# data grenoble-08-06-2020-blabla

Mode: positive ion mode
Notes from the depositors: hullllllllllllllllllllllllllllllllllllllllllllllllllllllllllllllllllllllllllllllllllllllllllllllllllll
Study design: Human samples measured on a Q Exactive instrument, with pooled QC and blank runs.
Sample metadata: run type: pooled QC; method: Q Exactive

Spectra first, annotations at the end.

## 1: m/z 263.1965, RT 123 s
72.9378|5
86.0970|100 [C5H12N+]
90.0555|2
90.9482|3
116.9637|7
130.0500|3
132.1019|87 [C6H14NO2+]
132.9583|8
134.9740|9
150.9688|15
158.9741|3
165.9924|2
176.9845|10
192.9788|5
193.9869|4
194.9905|5
218.9949|13
245.2273|2
## 2: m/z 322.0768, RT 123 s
56.0503|24 [C3H6N+]
84.0450|100 [C4H6NO+]
85.0290|22 [C4H5O2+]
86.0969|30 [C5H12N+]
102.0553|26 [C4H8NO2+]
130.0499|38 [C5H8NO3+]
132.1020|43
166.0498|25 [C8H8NO3+]
174.0399|20 [C6H8NO5+]
176.0344|17 [C9H6NO3+]
194.0448|74 [C9H8NO4+]
212.0551|71 [C9H10NO5+]
240.0501|26 [C10H10NO6+]
258.0607|55 [C10H12NO7+]
276.0711|56
286.0557|36 [C11H12NO8+]
304.0659|34
322.0765|13 [precursor]
## 3: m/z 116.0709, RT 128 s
55.0186|1
57.0343|2
70.0658|100 [C4H8N+]
71.0498|26 [C4H7O+]
88.0762|2
93.0372|2
98.0605|3
99.0445|15 [C5H7O2+]
116.0708|36 [precursor]
## 4: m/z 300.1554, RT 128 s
57.0344|2
95.0609|49 [C5H7N2+]
112.0872|20 [C5H10N3+]
150.1026|14 [C8H12N3+]
168.1131|100 [C8H14N3O+]
262.0132|1
300.1552|43 [precursor]
## 5: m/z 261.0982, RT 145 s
57.0707|1
67.9691|1
91.0548|1
113.0587|6
114.0665|100 [C4H8N3O+]
119.0494|2
136.0758|10 [C8H10NO+]
148.0395|4
165.0538|1
193.9873|1
216.0325|10
243.0876|2
261.0978|11 [precursor]
## 6: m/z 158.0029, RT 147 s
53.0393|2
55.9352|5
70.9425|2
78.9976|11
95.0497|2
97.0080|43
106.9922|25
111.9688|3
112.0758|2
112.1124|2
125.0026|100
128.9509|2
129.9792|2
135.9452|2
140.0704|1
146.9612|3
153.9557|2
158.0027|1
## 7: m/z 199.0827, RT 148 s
55.0550|6 [C4H7+]
57.0706|3
67.0549|3
69.0705|4 [C5H9+]
72.0449|4
74.0971|51
81.0703|4
83.0861|7
93.0704|4
100.0761|15 [C5H10NO+]
107.0856|3
121.1011|3
139.0375|2
155.0564|4
156.0640|39 [C5H8N4O2+•]
163.1478|3
171.0875|100 [C6H11N4O2+]
199.0829|4 [precursor]
## 8: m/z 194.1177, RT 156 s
55.9351|8
58.0659|20 [C3H8N+]
71.9298|4
72.9378|8
90.9482|9
97.0079|4
107.0494|8 [C7H7O+]
108.9587|3
125.0023|3
125.9610|4
135.0440|68 [C8H7O2+]
135.9454|3
141.9704|4
153.9559|3
165.9921|4
175.9762|3
176.0213|18
194.1174|100 [precursor]

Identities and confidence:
1 (263.1965): Composition C12H27N2O4+; not identified further. Likely class: Carboxylic acids and derivatives.
2 (322.0768): Ion C11H16NO10+, likely [M+H]+ of C11H15NO10; structure open. Likely class: Carboxylic acids and derivatives.
Chance of each structure for C11H15NO10 [M+H]+: O=C(O)CCC(NC(=O)CC(O)(CC(=O)O)C(=O)O)C(=O)O 0.37; O=C(O)CCC(NC(=O)C(O)(CC(=O)O)CC(=O)O)C(=O)O 0.11; NC(CCC(=O)O)C(=O)OC(CC(=O)O)(CC(=O)O)C(=O)O 0.06; none of these 0.46
3 (116.0709): Composition C5H10NO2+; not identified further.
4 (300.1554): Ion C13H22N3O5+, likely [M+H]+ of C13H21N3O5; structure open.
Chance of each structure for C13H21N3O5 [M+H]+: CCC(=O)NCCc1cn(C2OC(CO)C(O)C2O)cn1 0.35; none of these 0.65
5 (261.0982): Ion C12H13N4O3+, likely [M+H]+ of C12H12N4O3; structure open.
Chance of each structure for C12H12N4O3 [M+H]+: CN1C(N)=NC(=O)C1C1(O)C(=O)Nc2ccccc21 0.36; none of these 0.64
6 (158.0029): Not annotated.
7 (199.0827): Ion C7H11N4O3+, likely [M+H]+ of C7H10N4O3; structure open.
Chance of each structure for C7H10N4O3 [M+H]+: 6-Amino-5-(N-methylformylamino)-1-methyluracil, CN(C=O)c1c(N)n(C)c(=O)[nH]c1=O 0.19; none of these 0.81
8 (194.1177): Ion C11H16NO2+, likely [M+H]+ of C11H15NO2; structure open.
